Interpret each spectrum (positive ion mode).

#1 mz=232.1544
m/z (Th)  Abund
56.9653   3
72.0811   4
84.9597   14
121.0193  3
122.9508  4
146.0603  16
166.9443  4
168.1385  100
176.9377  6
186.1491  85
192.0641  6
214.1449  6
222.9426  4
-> Composition C11H22NO4+; not identified further. Likely class: Carboxylic acids and derivatives. RT 2.3 min.
Peak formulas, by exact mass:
  m/z 214.1449 C11H20NO3+ (loss of H2O)
  m/z 186.1491 C10H20NO2+ (loss of CH2O2)
  m/z 168.1385 C10H18NO+ (loss of CH2O2 + H2O)
  m/z 72.0811 C4H10N+

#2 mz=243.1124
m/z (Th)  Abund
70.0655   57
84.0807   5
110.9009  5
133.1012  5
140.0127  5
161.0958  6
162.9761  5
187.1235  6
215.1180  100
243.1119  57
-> Composition C14H15N2O2+; not identified further. RT 2.4 min.
Peak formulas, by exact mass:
  m/z 243.1119 C14H15N2O2+ precursor
  m/z 215.1180 C13H15N2O+ (loss of CO)
  m/z 187.1235 C12H15N2+ (loss of C2O2)
  m/z 161.0958 C11H13O+ (loss of C3H2N2O)
  m/z 133.1012 C10H13+
  m/z 84.0807 C5H10N+
  m/z 70.0655 C4H8N+

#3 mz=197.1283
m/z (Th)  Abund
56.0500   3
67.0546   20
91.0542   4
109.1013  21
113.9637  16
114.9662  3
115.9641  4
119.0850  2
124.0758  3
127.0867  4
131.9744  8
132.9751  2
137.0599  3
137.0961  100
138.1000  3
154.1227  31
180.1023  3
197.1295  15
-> Composition C10H17N2O2+; not identified further. RT 2.6 min.
Peak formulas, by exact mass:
  m/z 197.1295 C10H17N2O2+ precursor
  m/z 154.1227 C9H16NO+ (loss of HNCO)
  m/z 137.0961 C9H13O+ (loss of CH4N2O)
  m/z 109.1013 C8H13+ (loss of C2H4N2O2)
  m/z 91.0542 C7H7+
  m/z 67.0546 C5H7+

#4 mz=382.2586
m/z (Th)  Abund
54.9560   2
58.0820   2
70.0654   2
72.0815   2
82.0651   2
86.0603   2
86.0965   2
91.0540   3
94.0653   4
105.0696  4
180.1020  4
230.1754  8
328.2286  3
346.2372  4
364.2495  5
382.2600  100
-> Likely formula C21H35NO5 ([M+H]+, ion C21H36NO5+). RT 2.7 min.
Peak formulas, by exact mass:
  m/z 382.2600 C21H36NO5+ precursor
  m/z 364.2495 C21H34NO4+ (loss of H2O)
  m/z 346.2372 C21H32NO3+ (loss of 2 H2O)
  m/z 328.2286 C21H30NO2+ (loss of 3 H2O)
  m/z 230.1754 C12H24NO3+
  m/z 180.1020 C10H14NO2+
  m/z 105.0696 C8H9+
  m/z 94.0653 C6H8N+
  m/z 91.0540 C7H7+
  m/z 86.0965 C5H12N+
  m/z 86.0603 C4H8NO+
  m/z 82.0651 C5H8N+
  m/z 72.0815 C4H10N+
  m/z 70.0654 C4H8N+

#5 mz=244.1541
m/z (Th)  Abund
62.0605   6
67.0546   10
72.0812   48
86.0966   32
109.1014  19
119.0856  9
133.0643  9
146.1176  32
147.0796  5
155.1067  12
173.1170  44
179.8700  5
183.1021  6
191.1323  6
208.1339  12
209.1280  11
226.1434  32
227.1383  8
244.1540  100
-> Composition C12H22NO4+; not identified further. RT 2.7 min.
Peak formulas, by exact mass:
  m/z 244.1540 C12H22NO4+ precursor
  m/z 226.1434 C12H20NO3+ (loss of H2O)
  m/z 208.1339 C12H18NO2+ (loss of 2 H2O)
  m/z 183.1021 C10H15O3+ (loss of C2H7NO)
  m/z 173.1170 C9H17O3+ (loss of C3H5NO)
  m/z 155.1067 C9H15O2+ (loss of C3H7NO2)
  m/z 147.0796 C10H11O+ (loss of C2H11NO3)
  m/z 146.1176 C7H16NO2+ (loss of C5H6O2)
  m/z 133.0643 C9H9O+
  m/z 119.0856 C9H11+
  m/z 109.1014 C8H13+
  m/z 86.0966 C5H12N+
  m/z 72.0812 C4H10N+
  m/z 67.0546 C5H7+
  m/z 62.0605 C2H8NO+

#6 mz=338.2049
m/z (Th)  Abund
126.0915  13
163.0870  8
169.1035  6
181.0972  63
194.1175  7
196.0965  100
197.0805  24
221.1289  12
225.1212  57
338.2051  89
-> Likely formula C15H29N3O4 ([M+Na]+, ion C15H29N3NaO4+). RT 2.8 min.
Peak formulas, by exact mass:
  m/z 338.2051 C15H29N3NaO4+ precursor
  m/z 225.1212 C9H18N2NaO3+
  m/z 221.1289 C12H17N2O2+
  m/z 197.0805 C10H13O4+
  m/z 196.0965 C10H14NO3+
  m/z 194.1175 C11H16NO2+
  m/z 181.0972 C9H13N2O2+
  m/z 163.0870 C9H11N2O+
  m/z 126.0915 C7H12NO+

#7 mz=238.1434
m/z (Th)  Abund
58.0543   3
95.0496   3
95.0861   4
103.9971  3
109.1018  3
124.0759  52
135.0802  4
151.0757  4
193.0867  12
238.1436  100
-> Composition C13H20NO3+; not identified further. RT 2.8 min.
Peak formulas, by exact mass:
  m/z 238.1436 C13H20NO3+ precursor
  m/z 193.0867 C11H13O3+ (loss of C2H7N)
  m/z 151.0757 C9H11O2+ (loss of C4H9NO)
  m/z 135.0802 C9H11O+
  m/z 124.0759 C7H10NO+
  m/z 109.1018 C8H13+
  m/z 95.0861 C7H11+
  m/z 95.0496 C6H7O+

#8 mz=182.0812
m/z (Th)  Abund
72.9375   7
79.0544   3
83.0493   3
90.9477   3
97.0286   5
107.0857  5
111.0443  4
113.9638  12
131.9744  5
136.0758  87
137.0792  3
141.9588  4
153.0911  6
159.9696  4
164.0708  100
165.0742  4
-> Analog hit: 3,4-dihydroxyphenylglycol | OCC(O)c1ccc(O)c(O)c1 | [M+H-H2O]+ | delta +29.0265 | +CH3N. Ion formula C9H12NO3+. Treat the relationship as a lead only. RT 2.8 min.
Peak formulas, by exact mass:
  m/z 164.0708 C9H10NO2+ (loss of H2O)
  m/z 136.0758 C8H10NO+ (loss of CH2O2)
  m/z 111.0443 C6H7O2+ (loss of C3H5NO)
  m/z 107.0857 C8H11+ (loss of CHNO3)
  m/z 83.0493 C5H7O+ (loss of C4H5NO2)
  m/z 79.0544 C6H7+

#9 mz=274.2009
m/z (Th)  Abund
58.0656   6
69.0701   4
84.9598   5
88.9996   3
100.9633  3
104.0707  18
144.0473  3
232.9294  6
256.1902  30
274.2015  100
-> Composition C14H28NO4+; not identified further. RT 2.8 min.
Peak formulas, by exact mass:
  m/z 274.2015 C14H28NO4+ precursor
  m/z 256.1902 C14H26NO3+ (loss of H2O)
  m/z 104.0707 C4H10NO2+
  m/z 69.0701 C5H9+
  m/z 58.0656 C3H8N+

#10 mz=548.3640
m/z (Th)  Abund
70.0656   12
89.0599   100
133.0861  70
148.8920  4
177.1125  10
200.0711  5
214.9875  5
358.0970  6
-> Likely formula C24H50O12 ([M+NH4]+, ion C24H54NO12+). Likely class: Organooxygen compounds. RT 2.9 min.
Ranked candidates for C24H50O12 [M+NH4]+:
  0.13 CCOCCOCCOCCOCCOCCOCCOCCOCCOCCOCCOCCO (in silico)
  0.87 something else
Peak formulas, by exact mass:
  m/z 200.0711 C12H10NO2+
  m/z 177.1125 C8H17O4+
  m/z 133.0861 C6H13O3+
  m/z 89.0599 C4H9O2+

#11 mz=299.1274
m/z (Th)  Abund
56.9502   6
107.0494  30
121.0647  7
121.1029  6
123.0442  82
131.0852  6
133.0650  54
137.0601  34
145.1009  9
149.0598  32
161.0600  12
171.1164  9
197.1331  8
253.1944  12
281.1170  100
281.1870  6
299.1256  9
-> Likely formula C18H18O4 ([M+H]+, ion C18H19O4+). RT 2.9 min.
Ranked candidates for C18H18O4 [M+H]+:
  0.40 Enterolactone, O=C1OCC(Cc2cccc(O)c2)C1Cc1cccc(O)c1
  0.60 something else
Peak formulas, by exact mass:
  m/z 299.1256 C18H19O4+ precursor
  m/z 281.1170 C18H17O3+ (loss of H2O)
  m/z 197.1331 C15H17+
  m/z 171.1164 C13H15+
  m/z 161.0600 C10H9O2+
  m/z 149.0598 C9H9O2+
  m/z 145.1009 C11H13+
  m/z 137.0601 C8H9O2+
  m/z 133.0650 C9H9O+
  m/z 131.0852 C10H11+
  m/z 123.0442 C7H7O2+
  m/z 121.0647 C8H9O+
  m/z 107.0494 C7H7O+

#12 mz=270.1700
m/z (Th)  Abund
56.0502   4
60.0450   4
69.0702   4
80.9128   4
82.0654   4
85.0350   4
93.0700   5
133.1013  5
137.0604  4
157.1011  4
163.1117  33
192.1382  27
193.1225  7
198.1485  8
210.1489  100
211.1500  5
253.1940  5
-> Tentative composition C14H24NO4+. RT 2.9 min.
Peak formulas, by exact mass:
  m/z 210.1489 C12H20NO2+ (loss of C2H4O2)
  m/z 198.1485 C11H20NO2+ (loss of C3H4O2)
  m/z 193.1225 C12H17O2+ (loss of C2H7NO2)
  m/z 192.1382 C12H18NO+ (loss of C2H6O3)
  m/z 163.1117 C11H15O+
  m/z 157.1011 C12H13+
  m/z 133.1013 C10H13+
  m/z 93.0700 C7H9+
  m/z 82.0654 C5H8N+
  m/z 60.0450 C2H6NO+

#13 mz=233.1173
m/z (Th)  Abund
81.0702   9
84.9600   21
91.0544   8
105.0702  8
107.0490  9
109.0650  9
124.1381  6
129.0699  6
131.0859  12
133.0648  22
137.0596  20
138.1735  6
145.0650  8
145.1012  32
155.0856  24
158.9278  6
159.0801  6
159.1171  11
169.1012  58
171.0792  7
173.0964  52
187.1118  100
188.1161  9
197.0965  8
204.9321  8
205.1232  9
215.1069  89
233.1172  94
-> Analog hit: Terrecyclic Acid | C=C1C(=O)CC2C3CCC(C(=O)O)C12CC3(C)C | [M+H]+ | delta -16.0313 | -CH4. That gives C14H16O3 ([M+H]+). The formula is firmer than the structure. RT 2.9 min.
Peak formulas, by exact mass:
  m/z 233.1172 C14H17O3+ precursor
  m/z 215.1069 C14H15O2+ (loss of H2O)
  m/z 205.1232 C13H17O2+ (loss of CO)
  m/z 197.0965 C14H13O+ (loss of 2 H2O)
  m/z 187.1118 C13H15O+ (loss of CH2O2)
  m/z 173.0964 C12H13O+ (loss of C2H4O2)
  m/z 169.1012 C13H13+ (loss of CH2O2 + H2O)
  m/z 159.1171 C12H15+ (loss of C2H2O3)
  m/z 159.0801 C11H11O+ (loss of C3H6O2)
  m/z 155.0856 C12H11+ (loss of C2H6O3)
  m/z 145.1012 C11H13+ (loss of C3H4O3)
  m/z 145.0650 C10H9O+ (loss of C4H8O2)
  m/z 137.0596 C8H9O2+ (loss of C6H8O)
  m/z 133.0648 C9H9O+
  m/z 131.0859 C10H11+
  m/z 129.0699 C10H9+
  m/z 109.0650 C7H9O+
  m/z 107.0490 C7H7O+
  m/z 105.0702 C8H9+
  m/z 91.0544 C7H7+

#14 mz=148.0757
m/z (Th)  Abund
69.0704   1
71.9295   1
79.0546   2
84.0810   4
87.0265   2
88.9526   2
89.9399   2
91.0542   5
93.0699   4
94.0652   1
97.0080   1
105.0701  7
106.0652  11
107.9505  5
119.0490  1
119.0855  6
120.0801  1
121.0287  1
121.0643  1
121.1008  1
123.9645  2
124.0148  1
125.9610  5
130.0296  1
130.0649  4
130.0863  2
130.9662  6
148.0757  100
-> Composition C9H10NO+; not identified further. RT 3.0 min.
Ranked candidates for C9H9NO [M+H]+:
  0.38 O=C1CCc2ccccc2N1
  0.05 2,3-dihydro-1H-quinolin-4-one, O=C1CCNc2ccccc21
  0.57 something else
Peak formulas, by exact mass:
  m/z 148.0757 C9H10NO+ precursor
  m/z 130.0649 C9H8N+ (loss of H2O)
  m/z 121.0643 C8H9O+ (loss of HCN)
  m/z 120.0801 C8H10N+ (loss of CO)
  m/z 119.0490 C8H7O+ (loss of CH3N)
  m/z 106.0652 C7H8N+ (loss of C2H2O)
  m/z 105.0701 C8H9+ (loss of HNCO)
  m/z 94.0652 C6H8N+ (loss of C3H2O)
  m/z 93.0699 C7H9+ (loss of C2HNO)
  m/z 91.0542 C7H7+ (loss of C2H3NO)
  m/z 79.0546 C6H7+ (loss of C3H3NO)

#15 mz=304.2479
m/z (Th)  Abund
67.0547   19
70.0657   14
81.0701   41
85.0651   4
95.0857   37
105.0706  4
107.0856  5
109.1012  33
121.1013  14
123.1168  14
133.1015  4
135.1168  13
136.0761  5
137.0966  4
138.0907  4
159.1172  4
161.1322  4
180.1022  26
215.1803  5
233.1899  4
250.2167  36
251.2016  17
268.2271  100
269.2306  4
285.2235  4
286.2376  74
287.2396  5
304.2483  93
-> Likely formula C16H33NO4 ([M+H]+, ion C16H34NO4+). RT 3.1 min.
Peak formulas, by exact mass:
  m/z 304.2483 C16H34NO4+ precursor
  m/z 286.2376 C16H32NO3+ (loss of H2O)
  m/z 268.2271 C16H30NO2+ (loss of 2 H2O)
  m/z 251.2016 C16H27O2+ (loss of 2 H2O + NH3)
  m/z 250.2167 C16H28NO+ (loss of 3 H2O)
  m/z 233.1899 C16H25O+ (loss of H9NO3)
  m/z 215.1803 C16H23+ (loss of H11NO4)
  m/z 137.0966 C9H13O+
  m/z 136.0761 C8H10NO+
  m/z 135.1168 C10H15+
  m/z 133.1015 C10H13+
  m/z 123.1168 C9H15+
  m/z 121.1013 C9H13+
  m/z 109.1012 C8H13+
  m/z 107.0856 C8H11+
  m/z 105.0706 C8H9+
  m/z 95.0857 C7H11+
  m/z 81.0701 C6H9+
  m/z 70.0657 C4H8N+
  m/z 67.0547 C5H7+

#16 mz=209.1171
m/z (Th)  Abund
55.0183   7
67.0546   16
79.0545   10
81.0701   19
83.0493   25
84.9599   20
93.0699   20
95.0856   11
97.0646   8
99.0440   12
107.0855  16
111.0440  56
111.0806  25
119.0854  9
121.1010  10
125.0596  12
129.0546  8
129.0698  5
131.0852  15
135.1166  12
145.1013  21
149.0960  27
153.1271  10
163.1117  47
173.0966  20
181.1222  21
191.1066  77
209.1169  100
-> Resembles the [M+H-H2O]+ spectrum of 5-(6-Methyl-6-hydroxyheptyl)furan-2(5H)-one (CC(C)(O)CCCCCC1C=CC(=O)O1, m/z 195.1380); the precursor differs by +O -H2. Ion formula C12H17O3+. The link is tentative. RT 3.5 min.
Peak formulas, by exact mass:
  m/z 209.1169 C12H17O3+ precursor
  m/z 191.1066 C12H15O2+ (loss of H2O)
  m/z 173.0966 C12H13O+ (loss of 2 H2O)
  m/z 163.1117 C11H15O+ (loss of CH2O2)
  m/z 149.0960 C10H13O+ (loss of C2H4O2)
  m/z 135.1166 C10H15+ (loss of C2H2O3)
  m/z 131.0852 C10H11+ (loss of C2H6O3)
  m/z 125.0596 C7H9O2+ (loss of C5H8O)
  m/z 121.1010 C9H13+ (loss of C3H4O3)
  m/z 119.0854 C9H11+ (loss of C3H6O3)
  m/z 111.0806 C7H11O+ (loss of C5H6O2)
  m/z 111.0440 C6H7O2+ (loss of C6H10O)
  m/z 107.0855 C8H11+
  m/z 99.0440 C5H7O2+
  m/z 97.0646 C6H9O+
  m/z 95.0856 C7H11+
  m/z 93.0699 C7H9+
  m/z 83.0493 C5H7O+
  m/z 81.0701 C6H9+
  m/z 79.0545 C6H7+
  m/z 67.0546 C5H7+

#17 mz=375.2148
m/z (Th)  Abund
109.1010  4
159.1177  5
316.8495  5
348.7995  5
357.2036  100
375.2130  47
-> Composition C20H32NaO5+; not identified further. RT 3.5 min.
Ranked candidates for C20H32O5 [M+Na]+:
  0.39 Prostaglandin E2, CCCCCC(O)C=CC1C(O)CC(=O)C1CC=CCCCC(=O)O
  0.09 PGI2, CCCCCC(O)C=CC1C(O)CC2OC(=CCCCC(=O)O)CC21
  0.05 PGD2 (LMFA03010004), CCCCCC(O)C=CC1C(=O)CC(O)C1CC=CCCCC(=O)O
  0.47 something else
Peak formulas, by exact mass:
  m/z 375.2130 C20H32NaO5+ precursor
  m/z 357.2036 C20H30NaO4+ (loss of H2O)
  m/z 159.1177 C12H15+
  m/z 109.1010 C8H13+

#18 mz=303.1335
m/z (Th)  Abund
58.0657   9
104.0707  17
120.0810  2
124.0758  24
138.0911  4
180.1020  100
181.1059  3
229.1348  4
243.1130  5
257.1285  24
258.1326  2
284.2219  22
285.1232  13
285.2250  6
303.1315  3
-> Likely formula C16H18N2O4 ([M+H]+, ion C16H19N2O4+). RT 3.6 min.
Ranked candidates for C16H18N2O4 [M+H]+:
  0.17 C=CC1=C(C)C(=CC2=C(C)C(CCC(=O)O)C(=O)N2)NC1=O
  0.83 something else
Peak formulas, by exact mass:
  m/z 303.1315 C16H19N2O4+ precursor
  m/z 285.1232 C16H17N2O3+ (loss of H2O)
  m/z 257.1285 C15H17N2O2+ (loss of CH2O2)
  m/z 243.1130 C14H15N2O2+ (loss of C2H4O2)
  m/z 180.1020 C10H14NO2+
  m/z 138.0911 C8H12NO+
  m/z 124.0758 C7H10NO+
  m/z 104.0707 C4H10NO2+
  m/z 58.0657 C3H8N+

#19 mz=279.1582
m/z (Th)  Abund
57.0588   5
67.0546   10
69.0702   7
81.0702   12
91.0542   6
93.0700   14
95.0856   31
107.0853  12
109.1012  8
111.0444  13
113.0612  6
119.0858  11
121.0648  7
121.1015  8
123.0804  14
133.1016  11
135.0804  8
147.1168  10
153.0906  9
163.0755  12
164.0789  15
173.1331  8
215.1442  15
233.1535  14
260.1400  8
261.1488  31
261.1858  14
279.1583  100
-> Composition C16H23O4+; not identified further. RT 3.6 min.
Peak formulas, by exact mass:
  m/z 279.1583 C16H23O4+ precursor
  m/z 261.1488 C16H21O3+ (loss of H2O)
  m/z 260.1400 C16H20O3+•
  m/z 233.1535 C15H21O2+ (loss of CH2O2)
  m/z 173.1331 C13H17+
  m/z 163.0755 C10H11O2+
  m/z 153.0906 C9H13O2+
  m/z 147.1168 C11H15+
  m/z 135.0804 C9H11O+
  m/z 133.1016 C10H13+
  m/z 123.0804 C8H11O+
  m/z 121.1015 C9H13+
  m/z 121.0648 C8H9O+
  m/z 119.0858 C9H11+
  m/z 111.0444 C6H7O2+
  m/z 109.1012 C8H13+
  m/z 107.0853 C8H11+
  m/z 95.0856 C7H11+
  m/z 93.0700 C7H9+
  m/z 91.0542 C7H7+
  m/z 81.0702 C6H9+
  m/z 69.0702 C5H9+
  m/z 67.0546 C5H7+

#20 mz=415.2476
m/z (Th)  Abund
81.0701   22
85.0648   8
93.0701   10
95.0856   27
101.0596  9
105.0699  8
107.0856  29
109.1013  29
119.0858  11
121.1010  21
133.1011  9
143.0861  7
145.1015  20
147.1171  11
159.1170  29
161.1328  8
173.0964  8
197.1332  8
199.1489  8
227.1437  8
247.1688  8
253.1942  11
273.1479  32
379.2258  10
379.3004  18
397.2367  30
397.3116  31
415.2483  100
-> Composition C25H35O5+; not identified further. RT 3.7 min.
Peak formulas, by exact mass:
  m/z 415.2483 C25H35O5+ precursor
  m/z 397.2367 C25H33O4+ (loss of H2O)
  m/z 379.2258 C25H31O3+ (loss of 2 H2O)
  m/z 273.1479 C17H21O3+
  m/z 253.1942 C19H25+
  m/z 247.1688 C16H23O2+
  m/z 227.1437 C16H19O+
  m/z 199.1489 C15H19+
  m/z 197.1332 C15H17+
  m/z 173.0964 C12H13O+
  m/z 161.1328 C12H17+
  m/z 159.1170 C12H15+
  m/z 147.1171 C11H15+
  m/z 145.1015 C11H13+
  m/z 143.0861 C11H11+
  m/z 133.1011 C10H13+
  m/z 121.1010 C9H13+
  m/z 119.0858 C9H11+
  m/z 109.1013 C8H13+
  m/z 107.0856 C8H11+
  m/z 105.0699 C8H9+
  m/z 101.0596 C5H9O2+
  m/z 95.0856 C7H11+
  m/z 93.0701 C7H9+
  m/z 85.0648 C5H9O+
  m/z 81.0701 C6H9+

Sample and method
Organism: Rattus norvegicus
Instrument: Q Exactive
Preparation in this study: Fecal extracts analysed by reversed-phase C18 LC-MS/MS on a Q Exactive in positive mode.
Sample: treatment: prebiotic diet; setting: normal light-dark cycle; material: feces
Data set: ONR Primary - Rat - fecal
